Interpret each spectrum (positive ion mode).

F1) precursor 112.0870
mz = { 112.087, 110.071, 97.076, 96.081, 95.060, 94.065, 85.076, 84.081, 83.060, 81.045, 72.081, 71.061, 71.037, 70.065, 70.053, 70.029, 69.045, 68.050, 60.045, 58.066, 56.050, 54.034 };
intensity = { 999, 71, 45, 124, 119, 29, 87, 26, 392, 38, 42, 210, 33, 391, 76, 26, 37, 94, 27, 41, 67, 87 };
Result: The ion is C5H10N3+. Confidence 1.00. Elutes at 7.9 min.
Peak formulas, by exact mass: 54.034 C3H4N+ | 56.050 C3H6N+ | 58.066 C3H8N+ | 68.050 C4H6N+ | 69.045 C3H5N2+ | 70.065 C4H8N+ | 71.061 C3H7N2+ | 72.081 C4H10N+ | 81.045 C4H5N2+ | 83.060 C4H7N2+ | 85.076 C4H9N2+ | 95.060 C5H7N2+ | 112.087 precursor

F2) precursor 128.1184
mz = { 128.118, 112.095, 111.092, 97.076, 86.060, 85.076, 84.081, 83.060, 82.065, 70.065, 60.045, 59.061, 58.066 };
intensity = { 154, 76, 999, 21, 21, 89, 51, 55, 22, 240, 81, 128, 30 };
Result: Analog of 1-Methylhistamine (Cn1cnc(CCN)c1); mass difference +2.0157, +H2. 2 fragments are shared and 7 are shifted. That gives C6H13N3 ([M+H]+). The link is tentative. Elutes at 7.9 min.
Peak formulas, by exact mass: 58.066 C3H8N+ | 70.065 C4H8N+ | 82.065 C5H8N+ | 83.060 C4H7N2+ | 84.081 C5H10N+ | 97.076 C5H9N2+ | 111.092 C6H11N2+ | 128.118 precursor

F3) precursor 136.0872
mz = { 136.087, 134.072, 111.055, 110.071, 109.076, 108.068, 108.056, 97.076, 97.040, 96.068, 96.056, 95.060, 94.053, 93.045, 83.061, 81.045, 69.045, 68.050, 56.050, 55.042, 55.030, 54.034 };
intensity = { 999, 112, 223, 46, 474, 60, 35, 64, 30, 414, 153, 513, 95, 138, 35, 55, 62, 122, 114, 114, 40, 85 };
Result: The ion is C7H10N3+. Confidence 0.94. Elutes at 7.9 min.
Peak formulas, by exact mass: 54.034 C3H4N+ | 55.030 C2H3N2+ | 56.050 C3H6N+ | 68.050 C4H6N+ | 69.045 C3H5N2+ | 81.045 C4H5N2+ | 83.061 C4H7N2+ | 93.045 C5H5N2+ | 94.053 C5H6N2+• | 95.060 C5H7N2+ | 96.056 C4H6N3+ | 97.076 C5H9N2+ | 108.056 C5H6N3+ | 108.068 C6H8N2+• | 109.076 C6H9N2+ | 110.071 C5H8N3+ | 136.087 precursor

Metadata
Sample origin: Homo sapiens
MS platform: Q Exactive
Study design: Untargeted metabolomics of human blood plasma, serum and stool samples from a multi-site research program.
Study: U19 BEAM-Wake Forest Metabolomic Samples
